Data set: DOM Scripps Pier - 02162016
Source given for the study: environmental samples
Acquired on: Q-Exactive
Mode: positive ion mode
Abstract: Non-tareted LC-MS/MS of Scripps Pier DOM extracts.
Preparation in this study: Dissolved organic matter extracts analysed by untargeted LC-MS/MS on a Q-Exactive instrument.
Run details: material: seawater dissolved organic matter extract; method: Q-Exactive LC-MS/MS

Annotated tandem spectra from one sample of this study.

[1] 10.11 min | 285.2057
strong (>30%): 235.1695 [C15H23O2+ (CH6O2 lost)]
medium (5-30%): 95.0856 [C7H11+] 109.1013 [C8H13+] 123.0805 [C8H11O+] 133.1013 [C10H13+] 137.0963 [C9H13O+] 189.1640 [C14H21+ (C2H8O4 lost)] 199.1483 [C15H19+ (CH10O4 lost)] 207.1747 [C14H23O+ (C2H6O3 lost)] 217.1589 [C15H21O+ (CH8O3 lost)] 239.2007 [C15H27O2+ (CH2O2 lost)] 253.1802 [C15H25O3+ (CH4O lost)] 267.1965 [C16H27O3+ (H2O lost)] 271.1903 [C15H27O4+ (CH2 lost)]
weak (<5%): 81.0702 [C6H9+] 107.0856 119.0857 [C9H11+] 121.1014 135.1168 151.1121 244.2913
Best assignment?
The ion is C16H29O4+. Possibly formed in the source. (p = 1.00)

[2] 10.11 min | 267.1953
strong (>30%): 193.1225 [C12H17O2+ (C4H10O lost)]
medium (5-30%): 81.0702 [C6H9+] 85.0650 [C5H9O+] 95.0857 [C7H11+] 109.0649 [C7H9O+] 109.1013 [C8H13+] 151.0756 [C9H11O2+] 235.1337 235.1694 [C15H23O2+ (CH4O lost)] 239.2009 [C15H27O2+ (CO lost)] 267.1955 [C16H27O3+ precursor]
weak (<5%): 105.0699 119.0856 [C9H11+] 121.1014 [C9H13+] 123.0804 133.1015 [C10H13+] 147.1170 207.1380 207.1751 249.1855
What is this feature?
The ion is C16H27O3+. Possibly formed in the source. (p = 1.00)

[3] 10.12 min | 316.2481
strong (>30%): 267.1955 [C16H27O3+ (CH7NO lost)]
medium (5-30%): 76.0397 81.0701 [C6H9+] 85.0649 [C5H9O+] 93.0701 [C7H9+] 95.0858 [C7H11+] 97.1014 [C7H13+] 99.0807 [C6H11O+] 106.0863 107.0857 [C8H11+] 109.1012 [C8H13+] 121.1013 [C9H13+] 123.1170 [C9H15+] 133.1011 [C10H13+] 135.1170 [C10H15+] 149.1331 [C11H17+] 151.1121 [C10H15O+] 187.1117 203.1793 [C15H23+] 239.2008 [C15H27O2+ (C2H7NO2 lost)] 249.1854 [C16H25O2+ (CH9NO2 lost)] 298.1862 298.2383 [C17H32NO3+ (H2O lost)]
weak (<5%): 83.0860 [C6H11+] 115.0389 123.0803 [C8H11O+] 188.1159 281.2104
What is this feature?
The ion is C17H34NO4+. (p = 1.00)

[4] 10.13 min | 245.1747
strong (>30%): 97.1013 [C7H13+] 125.0963 [C8H13O+] 203.1279 [C10H19O4+ (C3H6 lost)]
medium (5-30%): 81.0701 [C6H9+] 83.0857 [C6H11+] 93.0700 [C7H9+] 107.0856 [C8H11+] 121.1014 [C9H13+] 135.0806 139.1118 [C9H15O+] 153.0912 157.1225 [C9H17O2+ (C4H8O2 lost)] 171.1022 [C9H15O3+ (C4H10O lost)] 185.1173 [C10H17O3+ (C3H8O lost)] 189.1123 [C9H17O4+ (C4H8 lost)] 217.1433 [C11H21O4+ (C2H4 lost)]
weak (<5%): 79.0545 [C6H7+] 231.1595 [C12H23O4+ (CH2 lost)]
Identity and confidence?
Likely formula C13H24O4 ([M+H]+, ion C13H25O4+). (p = 0.97)

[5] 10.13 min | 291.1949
strong (>30%): 249.1851 [C16H25O2+ (C2H2O lost)] 291.1954 [C18H27O3+ precursor]
medium (5-30%): 85.1014 [C6H13+] 89.0599 151.0965 231.1381 [C15H19O2+ (C3H8O lost)] 259.1327 273.1855 [C18H25O2+ (H2O lost)]
weak (<5%): 95.0858 [C7H11+] 109.1013 133.1012 157.1012 161.0962 171.1175 199.1118 203.1064 217.1217 [C14H17O2+ (C4H10O lost)] 231.1737 233.1541 [C15H21O2+ (C3H6O lost)] 259.1700 [C17H23O2+ (CH4O lost)]
What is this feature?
The ion is C18H27O3+. (p = 1.00)

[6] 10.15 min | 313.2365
strong (>30%): 81.0701 [C6H9+] 95.0857 [C7H11+] 109.1013 [C8H13+] 121.1014 [C9H13+] 135.1169 [C10H15+] 277.2160 [C18H29O2+ (2 H2O lost)] 313.2345 [C18H33O4+ precursor]
medium (5-30%): 79.0545 [C6H7+] 83.0858 [C6H11+] 93.0701 [C7H9+] 97.1013 [C7H13+] 105.0699 [C8H9+] 107.0857 [C8H11+] 119.0856 [C9H11+] 123.0439 123.0807 [C8H11O+] 123.1169 [C9H15+] 125.0961 [C8H13O+] 133.1014 [C10H13+] 137.0964 [C9H13O+] 145.1014 [C11H13+] 147.1167 [C11H15+] 149.1326 [C11H17+] 151.1117 [C10H15O+] 161.1328 [C12H17+] 165.1278 [C11H17O+] 217.1957 231.2111 [C17H27+ (CH6O4 lost)] 235.2064 239.1427 249.2210 253.1216 253.1591 263.2005 295.1703 295.2271 [C18H31O3+ (H2O lost)]
Best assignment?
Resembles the [M+H-H2O]+ spectrum of FA 18:2;O3 (m/z 311.2217); the precursor differs by +H2. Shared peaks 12, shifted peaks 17. That gives C18H33O4+. The scaffold is a hypothesis.

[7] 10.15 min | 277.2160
strong (>30%): 241.1953 [C18H25+ (2 H2O lost)] 245.1537 259.2055 [C18H27O+ (H2O lost)] 277.2160 [C18H29O2+ precursor]
medium (5-30%): 81.0701 [C6H9+] 93.0700 [C7H9+] 95.0857 [C7H11+] 105.0701 [C8H9+] 107.0856 [C8H11+] 109.1014 [C8H13+] 119.0856 [C9H11+] 121.1013 [C9H13+] 123.0803 [C8H11O+] 123.1168 [C9H15+] 133.1013 [C10H13+] 135.1169 [C10H15+] 143.0858 [C11H11+] 147.0442 147.1170 [C11H15+] 157.1013 159.1169 [C12H15+] 161.0962 [C11H13O+] 165.0551 171.1169 173.1330 [C13H17+] 175.1121 [C12H15O+] 185.1329 199.1484 [C15H19+ (C3H10O2 lost)] 201.1635 [C15H21+ (C3H8O2 lost)] 203.1079 203.1432 [C14H19O+ (C4H10O lost)] 217.1231 217.1593 [C15H21O+ (C3H8O lost)] 221.1178 245.1175 259.1698
Which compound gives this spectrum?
The ion is C18H29O2+. (p = 1.00).
Possible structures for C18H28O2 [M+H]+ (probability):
0.23 Bolandiol, CC12CCC3C4CCC(O)C=C4CCC3C1CCC2O
0.11 19 norandrosterone, CC12CCC3C4CCC(O)CC4CCC3C1CCC2=O
0.09 17beta-hydroxy-5beta-estran-3-one, CC12CCC3C4CCC(=O)CC4CCC3C1CCC2O
0.07 CC12CC3CCC4CC(O)CCC4C3CC1CCC2=O
0.50 not listed

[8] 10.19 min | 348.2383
strong (>30%): 111.0442 [C6H7O2+] 115.0755 [C6H11O2+] 129.0547 [C6H9O3+] 139.1119 [C9H15O+] 143.0705 [C7H11O3+] 161.0811 [C7H13O4+] 171.1382 [C10H19O2+]
medium (5-30%): 81.0701 [C6H9+] 83.0494 [C5H7O+] 97.0649 [C6H9O+] 101.0599 [C5H9O2+] 121.1013 [C9H13+] 147.0654 [C6H11O4+] 267.1591 [C15H23O4+ (C2H11NO2 lost)] 281.1753 [C16H25O4+ (CH9NO2 lost)] 285.1691 [C15H25O5+ (C2H9NO lost)] 299.1876 317.1961 [C16H29O6+ (CH5N lost)]
weak (<5%): 93.0699 95.0855 97.1013 [C7H13+] 111.1169 [C8H15+] 189.1485 331.2153
What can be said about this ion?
The ion is C17H34NO6+. Likely class: Fatty Acyls. (p = 1.00)

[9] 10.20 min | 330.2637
strong (>30%): 81.0702 [C6H9+] 95.0857 [C7H11+] 109.1013 [C8H13+] 121.1013 [C9H13+] 123.1169 [C9H15+] 135.1171 [C10H15+] 207.1242 217.1953 [C16H25+] 235.2058 [C16H27O+ (C2H9NO3 lost)] 263.2006 [C17H27O2+ (CH9NO2 lost)] 281.2109 [C17H29O3+ (CH7NO lost)] 295.2259 [C18H31O3+ (H2O + NH3 lost)]
medium (5-30%): 85.0648 [C5H9O+] 93.0702 [C7H9+] 97.0651 [C6H9O+] 97.1012 [C7H13+] 107.0856 [C8H11+] 111.0805 [C7H11O+] 119.0856 [C9H11+] 124.0870 125.0965 [C8H13O+] 133.1012 [C10H13+] 137.1326 [C10H17+] 139.1120 [C9H15O+] 141.1275 [C9H17O+] 147.1170 [C11H15+] 149.1328 [C11H17+] 161.1326 [C12H17+] 165.1145 [C10H15NO+•] 188.1282 [C9H18NO3+] 189.1125 [C9H17O4+] 203.1275 [C10H19O4+] 217.1427 249.2206 [C17H29O+ (CH7NO3 lost)] 277.2152 313.2370 [C18H33O4+ (NH3 lost)]
What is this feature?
The ion is C18H36NO4+. (p = 1.00)

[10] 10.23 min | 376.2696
strong (>30%): 111.0442 [C6H7O2+] 115.0755 [C6H11O2+] 129.0547 [C6H9O3+] 143.0705 [C7H11O3+] 161.0814 [C7H13O4+]
medium (5-30%): 81.0702 [C6H9+] 83.0493 [C5H7O+] 95.0857 [C7H11+] 97.0650 [C6H9O+] 101.0599 [C5H9O2+] 105.0701 [C8H9+] 107.0857 [C8H11+] 109.1014 [C8H13+] 111.0806 [C7H11O+] 117.0547 [C5H9O3+] 119.0857 [C9H11+] 121.1011 [C9H13+] 133.1012 [C10H13+] 147.0654 [C6H11O4+] 163.1483 [C12H19+] 181.1587 [C12H21O+] 199.1690 [C12H23O2+] 213.1852 [C13H25O2+] 309.2062 [C18H29O4+ (CH9NO2 lost)] 327.1589
weak (<5%): 83.0857 [C6H11+] 123.1169 [C9H15+] 125.0599 [C7H9O2+] 125.0959 [C8H13O+] 135.1171 [C10H15+] 159.1173 [C12H15+] 171.1172 [C13H15+] 285.1476 299.1638 327.2198 341.2096
Which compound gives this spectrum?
Likely formula C19H34O6 ([M+NH4]+, ion C19H38NO6+). Likely class: Fatty Acyls. (p = 0.99)

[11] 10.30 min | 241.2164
strong (>30%): 241.2165 [C15H29O2+ precursor]
medium (5-30%): 81.0702 [C6H9+] 83.0858 [C6H11+] 93.0700 [C7H9+] 95.0857 [C7H11+] 97.1013 [C7H13+] 107.0857 [C8H11+] 109.1013 [C8H13+] 121.1013 [C9H13+] 123.1169 [C9H15+] 135.1169 149.1328 205.1956 [C15H25+ (2 H2O lost)]
weak (<5%): 79.0545 [C6H7+] 85.0649 [C5H9O+] 99.0806 [C6H11O+] 111.1170 [C8H15+] 113.0962 [C7H13O+] 127.1120 [C8H15O+] 137.1326 [C10H17+] 141.1272 [C9H17O+] 163.1483 [C12H19+ (C3H10O2 lost)] 165.1643 [C12H21+ (C3H8O2 lost)] 200.2009 213.1273 223.2060
Annotation?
The ion is C15H29O2+. (p = 1.00)

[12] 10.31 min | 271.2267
strong (>30%): 81.0701 [C6H9+] 83.0857 [C6H11+] 85.0650 [C5H9O+] 95.0857 [C7H11+] 97.1013 [C7H13+] 109.1013 [C8H13+] 111.1171 [C8H15+] 123.1169 [C9H15+] 217.1954 [C16H25+ (3 H2O lost)] 271.2279 [C16H31O3+ precursor]
medium (5-30%): 93.0700 [C7H9+] 99.0806 [C6H11O+] 105.0702 107.0856 [C8H11+] 111.0807 [C7H11O+] 113.0960 [C7H13O+] 119.0858 121.1012 [C9H13+] 125.1324 [C9H17+] 133.1013 [C10H13+] 135.1170 [C10H15+] 137.1327 [C10H17+] 139.1119 [C9H15O+] 147.1169 [C11H15+] 149.1328 [C11H17+] 151.1118 151.1483 [C11H19+] 153.1278 [C10H17O+] 161.1327 165.1275 175.1483 [C13H19+ (C3H12O3 lost)] 179.1428 207.2112 225.2218 235.2060 [C16H27O+ (2 H2O lost)] 253.2166 [C16H29O2+ (H2O lost)]
Identity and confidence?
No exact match. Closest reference: 12-Hydroxy lauric acid, O=C(O)CCCCCCCCCCCO ([M+H]+ 217.1798), shifted by +54.0470 (+C4H6). (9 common, 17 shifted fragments) So [M+H]+ of C16H30O3. The formula is firmer than the structure.

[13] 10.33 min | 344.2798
strong (>30%): 81.0701 [C6H9+] 95.0857 [C7H11+] 109.1014 [C8H13+] 121.1013 [C9H13+] 135.1170 [C10H15+] 149.1327 [C11H17+] 231.2111 [C17H27+] 249.2215 [C17H29O+ (C2H9NO3 lost)] 277.2157 [C18H29O2+ (CH9NO2 lost)] 295.2263 [C18H31O3+ (CH7NO lost)]
medium (5-30%): 83.0858 [C6H11+] 93.0700 [C7H9+] 97.1014 [C7H13+] 107.0857 [C8H11+] 113.0599 [C6H9O2+] 119.0855 [C9H11+] 123.1169 [C9H15+] 125.0962 [C8H13O+] 127.0755 [C7H11O2+] 133.1013 [C10H13+] 137.1326 [C10H17+] 147.1170 [C11H15+] 151.1484 [C11H19+] 153.1272 [C10H17O+] 161.1325 [C12H17+] 163.1483 [C12H19+] 173.1176 [C9H17O3+] 175.1483 [C13H19+] 187.1329 [C10H19O3+] 201.1484 [C11H21O3+] 251.2367 [C17H31O+ (C2H7NO3 lost)] 259.2057 [C18H27O+ (CH11NO3 lost)] 267.2321 [C17H31O2+ (C2H7NO2 lost)] 291.2315 [C19H31O2+ (2 H2O + NH3 lost)] 309.2435 [C19H33O3+ (H2O + NH3 lost)] 327.2536 [C19H35O4+ (NH3 lost)]
Identity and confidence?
Likely formula C19H34O4 ([M+NH4]+, ion C19H38NO4+). (p = 0.99)

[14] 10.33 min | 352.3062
strong (>30%): 89.0599 133.0861 195.1229 [C8H19O5+] 335.2792 [C18H39O5+ (NH3 lost)]
medium (5-30%): 85.1014 [C6H13+] 107.0704 [C4H11O3+] 151.0966 [C6H15O4+] 177.1123
weak (<5%): 229.2162 285.1830 317.2102
Annotation?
Likely formula C18H38O5 ([M+NH4]+, ion C18H42NO5+). Likely class: Organooxygen compounds. (p = 0.99).
Possible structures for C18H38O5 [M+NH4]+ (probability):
0.37 2-[2-[2-(2-decoxyethoxy)ethoxy]ethoxy]ethanol, CCCCCCCCCCOCCOCCOCCOCCO
0.05 2-[2-[2-[2-(8-methylnonoxy)ethoxy]ethoxy]ethoxy]ethanol, CC(C)CCCCCCCOCCOCCOCCOCCO
0.58 not listed

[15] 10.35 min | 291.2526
strong (>30%): 89.0599 151.0967 [C6H15O4+]
medium (5-30%): 85.1014 [C6H13+] 133.0860
weak (<5%): 107.0704 [C4H11O3+] 231.1386
What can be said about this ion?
Likely formula C16H34O4 ([M+H]+, ion C16H35O4+). Likely class: Organooxygen compounds. (p = 0.99).
Possible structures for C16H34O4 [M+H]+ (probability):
0.30 2-[2-(2-decoxyethoxy)ethoxy]ethanol, CCCCCCCCCCOCCOCCOCCO
0.16 2-[2-[2-(8-methylnonoxy)ethoxy]ethoxy]ethanol, CC(C)CCCCCCCOCCOCCOCCO
0.06 2-[2-[2-(7-methylnonoxy)ethoxy]ethoxy]ethanol, CCC(C)CCCCCCOCCOCCOCCO
0.06 2-[2-[2-(3-methylnonoxy)ethoxy]ethoxy]ethanol, CCCCCCC(C)CCOCCOCCOCCO
0.42 not listed

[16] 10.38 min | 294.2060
strong (>30%): 161.0964 [C11H13O+] 203.1069 221.1177 [C13H17O3+ (C4H11N lost)]
medium (5-30%): 165.0549 [C9H9O3+] 175.1121 [C12H15O+] 179.1069 [C11H15O2+]
weak (<5%): 149.0237 150.0268 277.1798
Annotation?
The ion is C17H28NO3+. Likely class: Benzene and substituted derivatives. (p = 1.00)

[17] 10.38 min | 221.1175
strong (>30%): 161.0964 [C11H13O+ (C2H4O2 lost)] 165.0549 [C9H9O3+ (C4H8 lost)] 179.1070 [C11H15O2+ (C2H2O lost)] 221.1174 [C13H17O3+ precursor]
medium (5-30%): 81.0700 [C6H9+] 95.0854 [C7H11+] 105.0700 [C8H9+] 119.0855 [C9H11+] 123.0802 [C8H11O+ (C5H6O2 lost)] 133.1011 [C10H13+ (C3H4O3 lost)] 137.0596 [C8H9O2+ (C5H8O lost)] 147.1168 [C11H15+ (C2H2O3 lost)] 161.1328 175.1121 [C12H15O+ (CH2O2 lost)] 189.0901 203.1071 [C13H15O2+ (H2O lost)] 203.1794
weak (<5%): 109.0650 147.0805 165.0919
Identity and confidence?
The ion is C13H17O3+. (p = 1.00) Possibly an in-source product of 16.

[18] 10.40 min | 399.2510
strong (>30%): 101.0962 [C6H13O+ (piece *CCOCCCC)] 199.0731 [C6H16O5P+] 299.1615 [C12H28O6P+ (piece *OP(=O)(OCCOCCCC)OCCOCCCC)]
medium (5-30%): 83.0858 [C6H11+] 98.9843 [H4O4P+] 124.9999 [C2H6O4P+] 143.0106 [C2H8O5P+] 399.2521 [C18H40O7P+ precursor]
Best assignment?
Tri(butoxyethyl)phosphate, C18H39O7P, [M+H]+, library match (level 2). SMILES CCCCOCCOP(=O)(OCCOCCCC)OCCOCCCC. Class: Organic acids and derivatives > Organic phosphoric acids and derivatives.
